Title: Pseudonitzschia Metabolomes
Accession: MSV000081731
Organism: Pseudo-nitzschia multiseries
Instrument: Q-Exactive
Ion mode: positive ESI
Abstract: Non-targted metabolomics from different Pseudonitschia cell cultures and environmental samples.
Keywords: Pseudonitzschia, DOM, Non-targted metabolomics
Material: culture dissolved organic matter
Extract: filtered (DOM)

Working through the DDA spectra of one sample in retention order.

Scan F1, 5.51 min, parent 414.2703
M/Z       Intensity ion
141.0911  1000      C8H13O2+
133.0861  219       C6H13O3+
89.0598   213       C4H9O2+
378.1926  48
87.0441   42        C4H7O2+
99.0443   41        C5H7O2+
177.1119  36
379.2343  35
103.0391  30
361.1638  29
115.0754  29
ID: C18H40NO9+; most likely C18H36O9 as [M+NH4]+. No structure assigned. Confidence 0.95.

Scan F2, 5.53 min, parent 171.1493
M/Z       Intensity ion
171.1494  1000      precursor
89.0711   762       C3H9N2O+ (loss of C6H10)
83.0857   124       C6H11+ (loss of C3H8N2O)
148.0186  51
97.0077   40
125.0962  31        C8H13O+ (loss of CH6N2)
130.0080  29
120.0236  22
111.0806  22
88.9527   17
85.0650   16
ID: C9H19N2O+; most likely C9H18N2O as [M+H]+. No structure assigned. Confidence 0.92.
Ranked candidates for C9H18N2O [M+H]+: 2-amino-N-cyclohexylpropanamide, CC(N)C(=O)NC1CCCCC1, p=8% | 2-(methylamino)-N-(1-methylcyclopentyl)acetamide, CNCC(=O)NC1(C)CCCC1, p=4% | 1-Cyclohexyl-3-ethylurea, CCNC(=O)NC1CCCCC1, p=4% | none of these, p=84%

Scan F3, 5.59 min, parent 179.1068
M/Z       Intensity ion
161.0963  1000      C11H13O+ (loss of H2O)
119.0857  704       C9H11+ (loss of C2H4O2)
179.1068  541       precursor
121.0649  358       C8H9O+ (loss of C3H6O)
137.0962  285       C9H13O+ (loss of C2H2O)
133.1012  194       C10H13+ (loss of CH2O2)
91.0544   168       C7H7+ (loss of C4H8O2)
133.0649  161       C9H9O+ (loss of C2H6O)
151.1118  121       C10H15O+ (loss of CO)
105.0700  108       C8H9+ (loss of C3H6O2)
161.0603  101
123.0807  87        C8H11O+ (loss of C3H4O)
109.1014  81        C8H13+ (loss of C3H2O2)
121.1016  73        C9H13+ (loss of C2H2O2)
95.0857   62        C7H11+ (loss of C4H4O2)
107.0856  56        C8H11+ (loss of C3H4O2)
109.0650  52        C7H9O+ (loss of C4H6O)
93.0700   47        C7H9+ (loss of C4H6O2)
137.0598  34
81.0700   33
95.0493   33
123.1170  33
120.0525  28
151.0755  27
135.1168  26
123.0447  24
ID: Ion formula C11H15O2+; adduct and structure open. Confidence 1.00.

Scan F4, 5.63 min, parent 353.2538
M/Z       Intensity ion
103.0755  1000      C5H11O2+
117.0911  335       C6H13O2+
161.1178  301       C8H17O3+
335.1487  267
289.1436  197
317.1385  164
123.0806  163       C8H11O+
101.0599  151       C5H9O2+
243.1382  132
353.2514  120       precursor
229.1226  105
201.1275  105
145.1014  104       C11H13+
109.0649  102       C7H9O+
293.1382  99
307.1534  96
121.1017  96        C9H13+
271.1331  95
321.1322  91
173.0959  88        C12H13O+
219.1585  70        C11H23O4+
317.1714  68
335.1825  63
275.1284  57
187.1113  56        C13H15O+
131.0858  56        C10H11+
107.0856  56        C8H11+
97.0651   56        C6H9O+
ID: C17H37O7+; most likely C17H36O7 as [M+H]+. No structure assigned. Confidence 0.95.

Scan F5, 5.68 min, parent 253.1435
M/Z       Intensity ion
147.1170  1000      C11H15+
253.1417  454       precursor
193.1226  431       C12H17O2+ (loss of C2H4O2)
235.1327  409       C14H19O3+ (loss of H2O)
175.1119  368       C12H15O+ (loss of C2H6O3)
107.0856  340       C8H11+
121.1013  281       C9H13+
189.1275  271       C13H17O+ (loss of CH2O2 + H2O)
123.0806  198       C8H11O+
119.0858  187       C9H11+
207.1385  177       C13H19O2+ (loss of CH2O2)
217.1227  165       C14H17O2+ (loss of 2 H2O)
133.1013  152       C10H13+
219.0917  138
93.0701   127       C7H9+
105.0699  125       C8H9+
105.0336  117       C7H5O+
161.0963  114       C11H13O+ (loss of C3H8O3)
236.0947  113
109.0650  108       C7H9O+
135.0808  107       C9H11O+
95.0857   104       C7H11+
165.1275  103       C11H17O+ (loss of C3H4O3)
195.1019  102       C11H15O3+ (loss of C3H6O)
149.0960  97        C10H13O+
97.0648   92        C6H9O+
193.0858  92        C11H13O3+ (loss of C3H8O)
207.1015  92        C12H15O3+ (loss of C2H6O)
ID: Ion formula C14H21O4+; adduct and structure open. Confidence 1.00.
Ranked candidates for C14H20O4 [M+H]+: CC1CCC2CC(=O)OC3OC4(C)CCC1C23O4, p=7% | CC1=COC2OC3(C)CCC4CCCC1C42OO3, p=4% | none of these, p=89%

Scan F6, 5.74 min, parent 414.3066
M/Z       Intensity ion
103.0755  1000      C5H11O2+
161.1175  410       C8H17O3+
89.0599   403       C4H9O2+
117.0911  313       C6H13O2+
147.1017  280       C7H15O3+
397.2805  239       C19H41O8+ (loss of NH3)
101.0598  163       C5H9O2+
205.1442  124       C10H21O4+
115.0754  86        C6H11O2+
127.0754  79        C7H11O2+
219.1594  77        C11H23O4+
223.1544  39
87.0441   38
339.2377  36
333.1679  36
361.1664  35
175.1323  32
379.1361  30
281.1961  29
263.1856  29
101.0961  29
117.0549  28
97.0645   26
141.0900  24
237.1700  23
301.1430  22
190.8693  22
133.0862  22
ID: C19H44NO8+; most likely C19H40O8 as [M+NH4]+. No structure assigned. Confidence 0.92.

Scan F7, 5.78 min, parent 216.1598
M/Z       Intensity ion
198.1490  1000      C11H20NO2+ (loss of H2O)
135.1169  307       C10H15+ (loss of CH7NO3)
141.0911  229       C8H13O2+ (loss of C3H9NO)
153.1275  226       C10H17O+ (loss of CH5NO2)
152.1436  209       C10H18N+ (loss of CH2O2 + H2O)
181.1225  192       C11H17O2+ (loss of H2O + NH3)
163.1120  104       C11H15O+ (loss of 2 H2O + NH3)
97.0649   85        C6H9O+
170.1541  83        C10H20NO+ (loss of CH2O2)
199.1331  81        C11H19O3+ (loss of NH3)
107.0856  79        C8H11+
93.0701   65        C7H9+
123.0806  58        C8H11O+ (loss of C3H11NO2)
121.1012  57        C9H13+ (loss of C2H9NO3)
180.1386  56        C11H18NO+ (loss of 2 H2O)
95.0856   41        C7H11+
109.1014  37
145.1013  35
100.0758  31
79.0545   31
111.1172  31
114.0915  29
81.0701   25
111.0805  24
83.0856   21
151.9383  21
ID: C11H22NO3+; most likely C11H21NO3 as [M+H]+. No structure assigned. Confidence 0.99.
Ranked candidates for C11H21NO3 [M+H]+: 11-amino-11-oxoundecanoic acid, NC(=O)CCCCCCCCCC(=O)O (in silico), p=19% | 11-amino-2-oxoundecanoic acid, NCCCCCCCCCC(=O)C(=O)O, p=3% | none of these, p=78%

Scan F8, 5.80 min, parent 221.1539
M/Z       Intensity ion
221.1538  1000      precursor
203.1433  395       C14H19O+ (loss of H2O)
161.1329  253       C12H17+ (loss of C2H4O2)
141.1150  215
175.1121  207       C12H15O+ (loss of C2H6O)
133.1013  176       C10H13+ (loss of C4H8O2)
159.1172  166       C12H15+ (loss of C2H6O2)
161.0962  148       C11H13O+ (loss of C3H8O)
179.1431  145       C12H19O+ (loss of C2H2O)
119.0857  141       C9H11+
105.0701  137       C8H9+
163.1120  124       C11H15O+ (loss of C3H6O)
174.9850  116
203.1064  103
198.1493  99
199.1809  98
157.1012  88        C12H13+ (loss of C2H8O2)
147.0801  78        C10H11O+ (loss of C4H10O)
198.0016  69
107.0853  67        C8H11+
185.1324  64        C14H17+ (loss of 2 H2O)
193.1223  64        C12H17O2+ (loss of C2H4)
121.1011  63        C9H13+
93.0698   62        C7H9+
175.0756  62
170.1541  61
175.1478  60        C13H19+ (loss of CH2O2)
100.1120  56
ID: Ion formula C14H21O2+; adduct and structure open. Confidence 0.99.

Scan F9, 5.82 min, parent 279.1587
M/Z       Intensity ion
279.1581  1000      precursor
137.0599  206       C8H9O2+
193.1225  137       C12H17O2+ (loss of C4H6O2)
175.1120  133       C12H15O+
221.1163  100
233.1536  73        C15H21O2+ (loss of CH2O2)
223.0968  71        C12H15O4+ (loss of C4H8)
195.1017  69        C11H15O3+ (loss of C5H8O)
163.0756  68        C10H11O2+
261.1483  67        C16H21O3+ (loss of H2O)
205.0862  58        C12H13O3+ (loss of C4H10O)
219.1381  58        C14H19O2+ (loss of C2H4O2)
109.0650  53        C7H9O+
177.0914  51        C11H13O2+
145.0862  48        C7H13O3+
201.1271  45        C14H17O+ (loss of C2H6O3)
159.1172  43        C12H15+
251.1638  43        C15H23O3+ (loss of CO)
119.0857  41        C9H11+
99.0443   41        C5H7O2+
173.0958  41        C12H13O+
135.0805  39        C9H11O+
161.0965  35        C11H13O+
219.1016  35        C13H15O3+ (loss of C3H8O)
145.1012  34        C11H13+
133.1015  33        C10H13+
215.1438  33        C15H19O+ (loss of CH2O2 + H2O)
243.1387  32        C16H19O2+ (loss of 2 H2O)
ID: Ion formula C16H23O4+; adduct and structure open. Confidence 1.00.

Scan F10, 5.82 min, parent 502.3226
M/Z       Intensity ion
141.0911  1000      C8H13O2+
89.0599   232       C4H9O2+
133.0860  192       C6H13O3+
99.0444   70        C5H7O2+
177.1120  32
87.0443   31
472.8206  31
144.1027  29
432.2490  25
467.2851  23
109.0653  22
115.0755  21
ID: C22H48NO11+; most likely C22H44O11 as [M+NH4]+. No structure assigned. Confidence 0.97.

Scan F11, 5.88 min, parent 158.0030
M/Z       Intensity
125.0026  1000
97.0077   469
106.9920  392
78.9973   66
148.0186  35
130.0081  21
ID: No confident match or formula.

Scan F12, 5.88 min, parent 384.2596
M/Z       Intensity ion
89.0598   1000      C4H9O2+
133.0860  912       C6H13O3+
155.1068  845       C9H15O2+
349.2226  426       C17H33O7+ (loss of H2O + NH3)
99.0442   233       C5H7O2+
177.1123  162       C8H17O4+
129.0910  115       C7H13O2+
221.1386  86        C10H21O5+
87.0442   47        C4H7O2+
83.0858   42        C6H11+
173.1174  41        C9H17O3+
111.0805  40
117.0546  40
131.0701  30
101.0597  27
107.0703  27
103.0391  25
261.1704  22
ID: C17H38NO8+; most likely C17H34O8 as [M+NH4]+. No structure assigned. Confidence 0.99.

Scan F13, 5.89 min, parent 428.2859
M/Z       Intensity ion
155.1069  1000      C9H15O2+
89.0599   504       C4H9O2+
133.0861  285       C6H13O3+
177.1122  142       C8H17O4+
87.0442   88        C4H7O2+
117.0548  84        C5H9O3+
99.0444   68        C5H7O2+
283.1748  61        C12H27O7+
393.2490  47        C19H37O8+ (loss of H2O + NH3)
349.2237  41        C17H33O7+ (loss of C2H9NO2)
131.0705  31
101.0597  30
ID: C19H42NO9+; most likely C19H38O9 as [M+NH4]+. No structure assigned. Confidence 0.95.

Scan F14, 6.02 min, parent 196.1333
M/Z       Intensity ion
178.1227  1000      C11H16NO+ (loss of H2O)
196.1334  983       precursor
113.9637  129
150.0912  110       C9H12NO+ (loss of C2H6O)
131.9744  102
149.9612  46
150.1277  28
136.0760  26
105.0698  25
107.0856  25
126.9722  22
ID: Ion formula C11H18NO2+; adduct and structure open. Confidence 1.00.

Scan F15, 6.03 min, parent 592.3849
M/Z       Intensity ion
592.3855  1000      precursor
140.1071  811       C8H14NO+
574.3748  112       C33H52NO7+ (loss of H2O)
122.0965  110       C8H12N+
ID: Ion formula C33H54NO8+; adduct and structure open. Confidence 0.91.

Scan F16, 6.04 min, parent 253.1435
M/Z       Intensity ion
235.1331  1000      C14H19O3+ (loss of H2O)
253.1425  950       precursor
207.1382  884       C13H19O2+ (loss of CH2O2)
107.0857  576       C8H11+
123.0805  565       C8H11O+
217.1227  426       C14H17O2+ (loss of 2 H2O)
193.1224  387       C12H17O2+ (loss of C2H4O2)
97.0648   316       C6H9O+
189.1275  311       C13H17O+ (loss of CH2O2 + H2O)
175.1120  309       C12H15O+ (loss of C2H6O3)
195.1020  216       C11H15O3+ (loss of C3H6O)
147.1169  208       C11H15+
151.0754  203       C9H11O2+
151.1116  199       C10H15O+
149.0961  198       C10H13O+
125.0963  198       C8H13O+
135.0805  196       C9H11O+
111.0806  186       C7H11O+
153.0912  185       C9H13O2+
133.1011  182       C10H13+
109.0649  181       C7H9O+
93.0702   167       C7H9+
119.0855  156       C9H11+
177.0909  154       C11H13O2+ (loss of C3H8O2)
137.0597  154       C8H9O2+
137.0963  151       C9H13O+
121.1012  138       C9H13+
95.0857   137       C7H11+
ID: C14H21O4+; most likely C14H20O4 as [M+H]+. No structure assigned. Confidence 0.73.

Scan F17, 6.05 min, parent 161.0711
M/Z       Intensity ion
161.0711  1000      precursor
92.0495   343       C6H6N+ (loss of C3H3NO)
133.0761  222       C8H9N2+ (loss of CO)
132.0683  48        C8H8N2+•
106.0652  38        C7H8N+ (loss of C2HNO)
118.0526  33
146.0475  21
138.0343  18
ID: C9H9N2O+; most likely C9H8N2O as [M+H]+. No structure assigned. Confidence 0.95.

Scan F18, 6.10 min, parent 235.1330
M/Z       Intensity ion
207.1382  1000      C13H19O2+ (loss of CO)
113.0598  721       C6H9O2+
235.1324  598       precursor
189.1276  336       C13H17O+ (loss of CH2O2)
121.1012  313       C9H13+
149.0963  273       C10H13O+ (loss of C4H6O2)
189.0434  257
147.1169  233       C11H15+ (loss of C3H4O3)
175.1121  190       C12H15O+ (loss of C2H4O2)
123.0804  170       C8H11O+
119.0856  162       C9H11+
147.0802  151       C10H11O+ (loss of C4H8O2)
152.0833  150       C9H12O2+•
217.1223  140       C14H17O2+ (loss of H2O)
165.1275  131       C11H17O+ (loss of C3H2O2)
133.1012  130       C10H13+
131.0856  123       C10H11+
161.1330  121       C12H17+ (loss of C2H2O3)
171.1170  119       C13H15+ (loss of CH2O2 + H2O)
107.0856  118       C8H11+
161.0963  117       C11H13O+ (loss of C3H6O2)
105.0699  115       C8H9+
138.1041  98
137.0597  97        C8H9O2+ (loss of C6H10O)
177.0916  95        C11H13O2+ (loss of C3H6O)
109.0649  86        C7H9O+
207.0542  85
217.0864  82
ID: Ion formula C14H19O3+; adduct and structure open. Confidence 1.00.

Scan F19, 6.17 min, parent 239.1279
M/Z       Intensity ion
99.0442   1000      C5H7O2+
123.0806  668       C8H11O+
221.1539  658
179.1433  533
239.1272  513       precursor
221.1178  505       C13H17O3+ (loss of H2O)
169.1227  479       C10H17O2+ (loss of C3H2O2)
163.1120  475       C11H15O+ (loss of C2H4O3)
121.1014  451       C9H13+
161.0965  419       C11H13O+ (loss of C2H6O3)
179.1069  402       C11H15O2+ (loss of C2H4O2)
161.1329  387       C12H17+ (loss of CH2O4)
203.1434  371
193.1226  370       C12H17O2+ (loss of CH2O2)
119.0856  361       C9H11+
95.0494   320       C6H7O+
133.1014  318       C10H13+
137.0965  309       C9H13O+
175.1121  293       C12H15O+ (loss of CH2O2 + H2O)
95.0857   269       C7H11+
109.1013  256       C8H13+
93.0700   243       C7H9+
111.0443  231       C6H7O2+
107.0855  229       C8H11+
105.0702  215       C8H9+
121.0653  198       C8H9O+
151.1120  198       C10H15O+ (loss of C3H4O3)
181.0856  193       C10H13O3+ (loss of C3H6O)
ID: Ion formula C13H19O4+; adduct and structure open. Confidence 1.00.

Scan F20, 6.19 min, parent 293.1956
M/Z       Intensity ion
101.0599  1000      C5H9O2+
169.1224  62
89.0599   47        C4H9O2+
133.0860  45        C6H13O3+
123.0806  31
275.1289  27
ID: C14H29O6+; most likely C14H28O6 as [M+H]+. No structure assigned. Confidence 0.94.
Ranked candidates for C14H28O6 [M+H]+: CCC(=O)OCCOCCOCCOCCOC(C)C (in silico), p=5% | CC(=O)OCC(C)OCC(C)OCC(C)OCC(C)O (in silico), p=4% | CC(=O)OC(C)COC(C)COC(C)COC(C)CO (in silico), p=3% | none of these, p=88%

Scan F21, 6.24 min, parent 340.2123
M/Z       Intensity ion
322.2016  1000      C18H28NO4+ (loss of H2O)
304.1906  496       C18H26NO3+ (loss of 2 H2O)
91.0544   263       C7H7+
131.0857  249       C10H11+
286.1802  201       C18H24NO2+ (loss of 3 H2O)
119.0857  190       C9H11+
93.0700   187       C7H9+
105.0701  182       C8H9+
317.1131  170
117.0700  166       C9H9+
145.1014  159       C11H13+
79.0545   153       C6H7+
107.0493  149       C7H7O+
129.0700  140       C10H9+
143.0858  126       C11H11+
81.0702   124       C6H9+
340.2133  124       precursor
133.1013  122       C10H13+
157.1015  99        C12H13+
159.1172  98        C12H15+
133.0650  97        C9H9O+
147.0806  95        C10H11O+
171.1171  94        C13H15+
183.1171  93        C14H15+
95.0493   86        C6H7O+
80.0497   85        C5H6N+
169.1015  81        C13H13+
107.0857  77        C8H11+
ID: Ion formula C18H30NO5+; adduct and structure open. Confidence 1.00.

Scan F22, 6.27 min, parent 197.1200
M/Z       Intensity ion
123.0806  1000      C8H11O+ (loss of C3H6O2)
179.1069  831       C11H15O2+ (loss of H2O)
197.1162  593       precursor
137.0963  566       C9H13O+ (loss of C2H4O2)
151.1120  427       C10H15O+ (loss of CH2O2)
133.1014  413       C10H13+ (loss of CH2O2 + H2O)
109.1015  391       C8H13+ (loss of C3H4O3)
95.0857   295       C7H11+
109.0649  288       C7H9O+ (loss of C4H8O2)
161.0966  288       C11H13O+ (loss of 2 H2O)
139.0756  285       C8H11O2+ (loss of C3H6O)
107.0857  279       C8H11+ (loss of C3H6O3)
135.1169  268       C10H15+ (loss of CH2O3)
119.0859  258       C9H11+ (loss of C2H6O3)
93.0701   227       C7H9+
81.0701   201       C6H9+
97.0649   174       C6H9O+
138.0663  162
137.0603  157       C8H9O2+ (loss of C3H8O)
105.0701  154       C8H9+ (loss of C3H8O3)
179.1426  141
123.1171  122       C9H15+ (loss of C2H2O3)
165.0912  119       C10H13O2+ (loss of CH4O)
121.1014  109       C9H13+ (loss of C2H4O3)
95.0492   106       C6H7O+
91.0543   90        C7H7+
151.0759  89        C9H11O2+ (loss of C2H6O)
161.1327  82
ID: Ion formula C11H17O3+; adduct and structure open. Confidence 0.92.
